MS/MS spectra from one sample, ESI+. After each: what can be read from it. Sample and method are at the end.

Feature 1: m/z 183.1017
strong (>30%): 99.0441 [C5H7O2+] 165.0912 [C10H13O2+] 183.1017 [C10H15O3+ precursor]
medium (5-30%): 95.0492 [C6H7O+] 95.0856 [C7H11+] 123.0805 [C8H11O+] 125.0597 [C7H9O2+] 127.0755 [C7H11O2+] 137.0962 [C9H13O+] 155.1067 [C9H15O2+]
Result: Composition C10H15O3+; not identified further. Estimated probability 1.00. Elutes at 110 s.

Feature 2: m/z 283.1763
strong (>30%): 89.0598 [C4H9O2+] 133.0860 [C6H13O3+]
medium (5-30%): 177.1123 [C8H17O4+] 283.1766 [C12H27O7+ precursor]
weak (<5%): 87.0441 [C4H7O2+] 107.0704 195.1231 [C8H19O5+] 225.1099 239.1489 [C10H23O6+] 265.1415
Result: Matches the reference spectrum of Hexaethylene glycol. Formula C12H26O7, ion [M+H]+, structure OCCOCCOCCOCCOCCOCCO. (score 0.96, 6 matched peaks). Elutes at 107 s.

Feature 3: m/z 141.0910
strong (>30%): 85.0286 [C4H5O2+] 95.0856 [C7H11+] 97.0649 [C6H9O+] 123.0805 [C8H11O+] 141.0911 [C8H13O2+ precursor]
medium (5-30%): 81.0701 [C6H9+] 85.0649 [C5H9O+] 93.0699 [C7H9+] 95.0493 [C6H7O+] 99.0440 [C5H7O2+]
Result: Composition C8H13O2+; not identified further. Estimated probability 1.00. Elutes at 135 s.
Possible structures (probability): 3-(oxan-2-yl)propanoic acid, O=C(O)CCC1CCCCO1 as [M+H-H2O]+ 22% | Dimedone, CC1(C)CC(=O)CC(=O)C1 as [M+H]+ 10% | 5-(1-hydroxy-2-methylpropyl)oxolan-2-one, CC(C)C(O)C1CCC(=O)O1 as [M+H-H2O]+ 6% | other 62%

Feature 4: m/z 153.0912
strong (>30%): 93.0700 [C7H9+] 95.0493 [C6H7O+] 107.0856 [C8H11+] 135.0805 [C9H11O+] 153.0912 [C9H13O2+ precursor]
medium (5-30%): 79.0545 [C6H7+] 109.0648 [C7H9O+] 111.0443 [C6H7O2+] 111.0805 [C7H11O+] 125.0599 [C7H9O2+]
Result: Composition C9H13O2+; not identified further. Estimated probability 1.00. Elutes at 125 s.

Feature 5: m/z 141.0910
strong (>30%): 81.0701 [C6H9+] 95.0493 [C6H7O+] 95.0856 [C7H11+] 97.0649 [C6H9O+] 99.0441 [C5H7O2+] 123.0805 [C8H11O+] 141.0910 [C8H13O2+ precursor]
medium (5-30%): 79.0545 [C6H7+] 85.0285 [C4H5O2+] 93.0699 [C7H9+]
Result: Composition C8H13O2+; not identified further. Estimated probability 1.00. Elutes at 121 s.

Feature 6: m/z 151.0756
strong (>30%): 123.0806 [C8H11O+]
medium (5-30%): 79.0545 [C6H7+] 81.0702 [C6H9+] 95.0857 [C7H11+] 105.0701 [C8H9+] 109.0650 [C7H9O+] 133.0649 [C9H9O+] 151.0756 [C9H11O2+ precursor]
weak (<5%): 93.0701 [C7H9+] 95.0493 [C6H7O+]
Result: Composition C9H11O2+; not identified further. Possibly formed in the source. Estimated probability 1.00. Elutes at 127 s.

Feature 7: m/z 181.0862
strong (>30%): 135.0805 [C9H11O+] 163.0755 [C10H11O2+] 181.0859 [C10H13O3+ precursor]
medium (5-30%): 93.0700 [C7H9+] 95.0492 [C6H7O+] 99.0442 107.0856 [C8H11+] 121.0648 [C8H9O+] 121.1013 123.0806 [C8H11O+]
Result: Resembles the [M+H-H2O]+ spectrum of 3,4-dihydroxyphenylglycol (OCC(O)c1ccc(O)c(O)c1, m/z 153.0546); the precursor differs by +C2H4. That gives C10H13O3+. The link is tentative. Elutes at 129 s.

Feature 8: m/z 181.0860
strong (>30%): 95.0492 [C6H7O+] 99.0441 [C5H7O2+] 135.0805 [C9H11O+] 163.0755 [C10H11O2+] 181.0859 [C10H13O3+ precursor]
medium (5-30%): 93.0700 [C7H9+] 111.0805 [C7H11O+] 121.0649 [C8H9O+] 153.0911 [C9H13O2+] 171.0653
Result: Composition C10H13O3+; not identified further. Estimated probability 1.00. Elutes at 122 s.

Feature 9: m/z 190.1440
strong (>30%): 95.0856 [C7H11+] 112.1122 [C7H14N+] 130.1228 [C7H16NO+] 172.1334 [C9H18NO2+]
medium (5-30%): 88.0394 [C3H6NO2+] 109.1016 [C8H13+] 126.1278 [C8H16N+] 137.0963 [C9H13O+] 154.1229 [C9H16NO+] 190.1440 [C9H20NO3+ precursor]
Result: Ion C9H20NO3+, likely [M+H]+ of C9H19NO3; structure open. Likely class: Carboxylic acids and derivatives. Estimated probability 0.99. Elutes at 104 s.
Possible structures for C9H19NO3 [M+H]+ (probability): CCCCCC(O)C(N)CC(=O)O (in silico) 19% | CCCCC(O)CC(N)CC(=O)O (in silico) 3% | other 78%

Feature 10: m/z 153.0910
strong (>30%): 93.0700 [C7H9+] 95.0492 [C6H7O+] 107.0856 [C8H11+] 111.0442 [C6H7O2+] 111.0805 [C7H11O+] 135.0805 [C9H11O+] 153.0911 [C9H13O2+ precursor]
medium (5-30%): 79.0546 [C6H7+] 109.0650 [C7H9O+] 125.0598 [C7H9O2+]
Result: Composition C9H13O2+; not identified further. Estimated probability 1.00. Elutes at 107 s.

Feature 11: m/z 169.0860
strong (>30%): 109.0285 [C6H5O2+] 109.0649 [C7H9O+] 111.0441 [C6H7O2+] 141.0547 [C7H9O3+]
medium (5-30%): 81.0701 [C6H9+] 123.0804 [C8H11O+] 126.0312 [C6H6O3+•] 151.0755 [C9H11O2+] 154.0262 169.0866 [C9H13O3+ precursor]
Result: Composition C9H13O3+; not identified further. Estimated probability 1.00. Elutes at 96 s.

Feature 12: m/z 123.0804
strong (>30%): 81.0701 [C6H9+] 95.0856 [C7H11+] 123.0805 [C8H11O+ precursor]
medium (5-30%): 79.0545 [C6H7+] 81.0338 [C5H5O+] 93.0700 [C7H9+] 95.0492 [C6H7O+] 105.0701 [C8H9+]
weak (<5%): 91.0543 [C7H7+] 100.0245
Result: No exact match. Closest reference: Geranic acid, CC(C)=CCCC(C)=CC(=O)O ([M+H-H2O]+ 151.1117), shifted by -28.0313 (-C2H4). That gives C8H11O+. The scaffold is a hypothesis. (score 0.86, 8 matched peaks). Elutes at 122 s.

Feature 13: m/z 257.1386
strong (>30%): 133.0649 [C9H9O+] 137.0598 [C8H9O2+]
medium (5-30%): 105.0701 [C8H9+] 163.0755 [C10H11O2+] 165.0912 [C10H13O2+] 175.0754 [C11H11O2+] 239.1268 257.1353
weak (<5%): 183.1016 185.0707
Result: Composition C13H21O5+; not identified further. Likely class: Phenol ethers. Estimated probability 1.00. Elutes at 133 s.

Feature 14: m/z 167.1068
strong (>30%): 109.0649 [C7H9O+] 167.1068 [C10H15O2+ precursor]
medium (5-30%): 79.0544 [C6H7+] 81.0701 [C6H9+] 93.0700 [C7H9+] 107.0856 [C8H11+] 121.1013 [C9H13+] 125.0962 [C8H13O+] 131.0856 [C10H11+] 149.0963 [C10H13O+]
Result: Composition C10H15O2+; not identified further. Estimated probability 1.00. Elutes at 138 s.

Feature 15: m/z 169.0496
strong (>30%): 141.0547 [C7H9O3+] 169.0497 [C8H9O4+ precursor]
medium (5-30%): 81.0338 [C5H5O+] 109.0285 [C6H5O2+] 109.0649 111.0077 [C5H3O3+] 111.0442 [C6H7O2+] 126.0313 [C6H6O3+•] 154.0262
weak (<5%): 123.0805
Result: Composition C8H9O4+; not identified further. Estimated probability 1.00. Elutes at 103 s.

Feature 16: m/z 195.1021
strong (>30%): 107.0492 [C7H7O+] 135.0805 [C9H11O+] 163.0755 [C10H11O2+] 167.0704 [C9H11O3+] 195.1020 [C11H15O3+ precursor]
medium (5-30%): 79.0545 [C6H7+] 105.0699 [C8H9+] 154.0626 180.0373 180.0783 [C10H12O3+•]
Result: Composition C11H15O3+; not identified further. Estimated probability 1.00. Elutes at 128 s.

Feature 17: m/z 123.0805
strong (>30%): 95.0856 [C7H11+] 123.0805 [C8H11O+ precursor]
medium (5-30%): 79.0545 [C6H7+] 81.0701 [C6H9+] 93.0700 [C7H9+] 95.0493 [C6H7O+] 105.0699 [C8H9+]
weak (<5%): 81.0337 [C5H5O+] 91.0541 108.0571
Result: Composition C8H11O+; not identified further. Estimated probability 1.00. Elutes at 128 s.

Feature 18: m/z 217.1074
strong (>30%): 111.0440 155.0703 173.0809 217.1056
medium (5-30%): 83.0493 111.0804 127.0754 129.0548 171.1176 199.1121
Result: Unknown. Elutes at 134 s.

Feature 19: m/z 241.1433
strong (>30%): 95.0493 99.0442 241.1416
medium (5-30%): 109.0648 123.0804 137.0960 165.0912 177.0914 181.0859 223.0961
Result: Unassigned. Elutes at 124 s.

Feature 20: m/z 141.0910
strong (>30%): 81.0701 [C6H9+] 95.0492 [C6H7O+] 95.0856 [C7H11+] 97.0648 [C6H9O+] 123.0634 123.0804 [C8H11O+] 126.0314 141.0910 [C8H13O2+ precursor]
medium (5-30%): 111.0079 113.0961 [C7H13O+]
Result: Composition C8H13O2+; not identified further. Estimated probability 1.00. Elutes at 108 s.

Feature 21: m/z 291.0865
strong (>30%): 123.0441 [C7H7O2+] 139.0390 [C7H7O3+]
medium (5-30%): 147.0441 [C9H7O2+] 161.0598 [C10H9O2+] 165.0548 [C9H9O3+] 207.0653 [C11H11O4+] 291.0867 [C15H15O6+ precursor]
weak (<5%): 119.0494 [C8H7O+] 151.0391 [C8H7O3+] 179.0705 [C10H11O3+]
Result: Neutral formula C15H14O6 ([M+H]+); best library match epicatechin, SMILES Oc1cc(O)c2c(c1)OC(c1ccc(O)c(O)c1)C(O)C2. The spectrum does not separate it from 3`,4,4`,5,7-Pentahydroxyflavan (Oc1cc(O)c2c(c1)OC(c1ccc(O)c(O)c1)CC2O). Belongs to Flavonoids. Elutes at 100 s.

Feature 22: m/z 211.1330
strong (>30%): 99.0442 [C5H7O2+] 109.0649 [C7H9O+]
medium (5-30%): 95.0493 [C6H7O+] 125.0600 [C7H9O2+] 133.1015 [C10H13+] 135.0803 [C9H11O+] 151.1119 [C10H15O+] 169.1224 [C10H17O2+] 193.1224 [C12H17O2+] 211.1333 [C12H19O3+ precursor]
Result: Composition C12H19O3+; not identified further. Estimated probability 1.00. Elutes at 140 s.

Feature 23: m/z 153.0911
strong (>30%): 93.0700 [C7H9+] 95.0493 [C6H7O+] 107.0857 [C8H11+] 111.0442 [C6H7O2+] 111.0805 [C7H11O+] 125.0598 [C7H9O2+] 153.0911 [C9H13O2+ precursor]
medium (5-30%): 93.0336 [C6H5O+] 125.0962 [C8H13O+] 135.0805 [C9H11O+]
Result: Composition C9H13O2+; not identified further. Estimated probability 1.00. Elutes at 139 s.

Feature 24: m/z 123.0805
strong (>30%): 123.0805 [C8H11O+ precursor]
medium (5-30%): 79.0544 [C6H7+] 81.0701 [C6H9+] 93.0700 [C7H9+] 95.0492 [C6H7O+] 95.0856 [C7H11+] 105.0701 [C8H9+]
weak (<5%): 81.0336 [C5H5O+] 100.0244 108.0570
Result: Composition C8H11O+; not identified further. Estimated probability 1.00. Elutes at 100 s.

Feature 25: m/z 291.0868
strong (>30%): 123.0441 [C7H7O2+] 139.0390 [C7H7O3+]
medium (5-30%): 147.0440 [C9H7O2+] 161.0597 [C10H9O2+] 165.0547 [C9H9O3+] 207.0658 [C11H11O4+] 291.0859 [C15H15O6+ precursor]
weak (<5%): 119.0494 [C8H7O+] 151.0390 [C8H7O3+] 179.0704 [C10H11O3+]
Result: Putatively epicatechin (C15H14O6, [M+H]+): Oc1cc(O)c2c(c1)OC(c1ccc(O)c(O)c1)C(O)C2 The spectrum does not separate it from 3`,4,4`,5,7-Pentahydroxyflavan (Oc1cc(O)c2c(c1)OC(c1ccc(O)c(O)c1)CC2O). Elutes at 111 s.

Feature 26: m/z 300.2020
strong (>30%): 89.0598 [C4H9O2+] 133.0860 [C6H13O3+] 283.1754 [C12H27O7+]
medium (5-30%): 177.1125
weak (<5%): 87.0440 107.0700 151.0971 195.1228 237.0506 239.1490
Result: Hexaethylene glycol, OCCOCCOCCOCCOCCOCCO; C12H26O7, [M+NH4]+. No standard was run. Likely class: Organooxygen compounds. Estimated probability 0.95. Elutes at 105 s.
Possible structures for C12H26O7 [M+NH4]+ (probability): Hexaethylene glycol, OCCOCCOCCOCCOCCOCCO 95% | other 5%

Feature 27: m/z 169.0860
strong (>30%): 141.0547 [C7H9O3+]
medium (5-30%): 81.0338 [C5H5O+] 109.0285 [C6H5O2+] 109.0649 [C7H9O+] 111.0078 [C5H3O3+] 111.0442 [C6H7O2+] 123.0805 [C8H11O+] 126.0312 [C6H6O3+•] 151.0756 [C9H11O2+] 154.0262
Result: Composition C9H13O3+; not identified further. Estimated probability 1.00. Elutes at 102 s.

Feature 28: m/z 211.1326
strong (>30%): 99.0441 [C5H7O2+]
medium (5-30%): 93.0701 [C7H9+] 95.0492 [C6H7O+] 109.0649 [C7H9O+] 123.0806 [C8H11O+] 133.1012 [C10H13+] 135.0806 [C9H11O+] 151.1119 [C10H15O+] 169.1225 [C10H17O2+] 193.1205
Result: Composition C12H19O3+; not identified further. Estimated probability 1.00. Elutes at 117 s.

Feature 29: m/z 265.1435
strong (>30%): 119.0856 [C9H11+] 135.0805 [C9H11O+] 159.1170 [C12H15+] 161.0963 [C11H13O+] 175.0755 [C11H11O2+] 175.1119 [C12H15O+] 187.1118 [C13H15O+] 201.1274 [C14H17O+] 247.1327 [C15H19O3+] 265.1434 [C15H21O4+ precursor]
Result: Composition C15H21O4+; not identified further. Estimated probability 1.00. Elutes at 95 s.

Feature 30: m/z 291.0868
strong (>30%): 123.0441 [C7H7O2+] 139.0391 [C7H7O3+]
medium (5-30%): 147.0443 [C9H7O2+] 161.0600 [C10H9O2+] 165.0549 [C9H9O3+] 207.0648 [C11H11O4+] 291.0861 [C15H15O6+ precursor]
weak (<5%): 119.0497 [C8H7O+] 179.0702 [C10H11O3+] 249.0763 [C13H13O5+]
Result: epicatechin, C15H14O6, [M+H]+, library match (level 2). SMILES Oc1cc(O)c2c(c1)OC(c1ccc(O)c(O)c1)C(O)C2 Could also be 3`,4,4`,5,7-Pentahydroxyflavan (Oc1cc(O)c2c(c1)OC(c1ccc(O)c(O)c1)CC2O). Elutes at 117 s.

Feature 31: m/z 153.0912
strong (>30%): 110.0363 [C6H6O2+•] 125.0598 [C7H9O2+] 153.0910 [C9H13O2+ precursor]
medium (5-30%): 93.0699 [C7H9+] 95.0493 [C6H7O+] 107.0857 [C8H11+] 109.0649 [C7H9O+] 111.0442 [C6H7O2+] 111.0805 [C7H11O+] 135.0806 [C9H11O+]
Result: Composition C9H13O2+; not identified further. Estimated probability 1.00. Elutes at 113 s.

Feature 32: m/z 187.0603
strong (>30%): 127.0391 [C6H7O3+] 155.0341 [C7H7O4+]
medium (5-30%): 109.0284 [C6H5O2+] 141.0548 [C7H9O3+] 187.0601 [C8H11O5+ precursor]
weak (<5%): 128.9520 169.0501
Result: Ion C8H11O5+, likely [M+H]+ of C8H10O5; structure open. Estimated probability 0.97. Elutes at 109 s.
Possible structures for C8H10O5 [M+H]+ (probability): 5,6-dimethoxybenzene-1,2,4-triol, COc1c(O)cc(O)c(O)c1OC 8% | 3,6-dimethoxybenzene-1,2,4-triol, COc1cc(O)c(OC)c(O)c1O (in silico) 7% | 2,4-dimethoxybenzene-1,3,5-triol, COc1c(O)cc(O)c(OC)c1O 4% | 4R-Talactone B, COC(=O)CC1=C(O)C(=O)OC1C 4% | other 77%

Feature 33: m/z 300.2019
strong (>30%): 89.0598 [C4H9O2+] 133.0860 [C6H13O3+] 283.1754 [C12H27O7+]
medium (5-30%): 177.1121
weak (<5%): 87.0444 107.0699 151.0962 195.1230 239.1503 282.1386
Result: Hexaethylene glycol, OCCOCCOCCOCCOCCOCCO; C12H26O7, [M+NH4]+. No standard was run. Estimated probability 0.95. Elutes at 99 s.
Possible structures for C12H26O7 [M+NH4]+ (probability): Hexaethylene glycol, OCCOCCOCCOCCOCCOCCO 95% | other 5%

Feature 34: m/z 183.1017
strong (>30%): 99.0441 [C5H7O2+] 183.1017 [C10H15O3+ precursor]
medium (5-30%): 95.0492 [C6H7O+] 95.0855 [C7H11+] 123.0805 [C8H11O+] 125.0598 [C7H9O2+] 127.0755 [C7H11O2+] 137.0962 [C9H13O+] 155.1067 [C9H15O2+] 165.0912 [C10H13O2+]
Result: Composition C10H15O3+; not identified further. Estimated probability 1.00. Elutes at 105 s.

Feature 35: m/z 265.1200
strong (>30%): 130.0500 [C5H8NO3+]
medium (5-30%): 83.0605 [C4H7N2+] 84.0446 [C4H6NO+] 91.0543 [C7H7+ benzyl/tropylium] 129.0659 [C5H9N2O2+] 136.0757 [C8H10NO+] 147.0763 [C5H11N2O3+]
weak (<5%): 101.0711 187.1121 247.1334
Result: Phenylacetylglutamine, NC(=O)CCC(NC(=O)Cc1ccccc1)C(=O)O; C13H16N2O4, [M+H]+. No standard was run. Likely class: Carboxylic acids and derivatives. Estimated probability 0.94. Elutes at 106 s.
Possible structures for C13H16N2O4 [M+H]+ (probability): Phenylacetylglutamine, NC(=O)CCC(NC(=O)Cc1ccccc1)C(=O)O 94% | other 6%

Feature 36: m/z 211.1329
strong (>30%): 99.0441 [C5H7O2+]
medium (5-30%): 93.0700 [C7H9+] 95.0492 [C6H7O+] 109.0649 [C7H9O+] 133.1012 [C10H13+] 135.0805 [C9H11O+] 151.1119 [C10H15O+] 153.0911 [C9H13O2+] 169.1224 [C10H17O2+]
weak (<5%): 211.1328 [C12H19O3+ precursor]
Result: Composition C12H19O3+; not identified further. Estimated probability 1.00. Elutes at 129 s.

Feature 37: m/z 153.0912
strong (>30%): 95.0493 [C6H7O+] 125.0599 [C7H9O2+]
medium (5-30%): 93.0701 [C7H9+] 107.0856 [C8H11+] 110.0364 [C6H6O2+•] 111.0440 [C6H7O2+] 111.0805 [C7H11O+] 135.0805 [C9H11O+] 153.0911 [C9H13O2+ precursor]
weak (<5%): 95.0128 [C5H3O2+]
Result: Composition C9H13O2+; not identified further. Estimated probability 1.00. Elutes at 119 s.

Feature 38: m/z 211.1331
strong (>30%): 99.0441 [C5H7O2+]
medium (5-30%): 93.0700 [C7H9+] 95.0492 [C6H7O+] 109.0649 [C7H9O+] 133.1012 [C10H13+] 135.0805 [C9H11O+] 151.1118 [C10H15O+] 153.0911 [C9H13O2+] 169.1224 [C10H17O2+]
weak (<5%): 211.1329 [C12H19O3+ precursor]
Result: Composition C12H19O3+; not identified further. Estimated probability 1.00. Elutes at 135 s.

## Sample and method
Species named by the depositors: Homo sapiens
MS platform: Q Exactive
Sample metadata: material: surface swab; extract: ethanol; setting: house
Title: Homechem LCMS data
Tags: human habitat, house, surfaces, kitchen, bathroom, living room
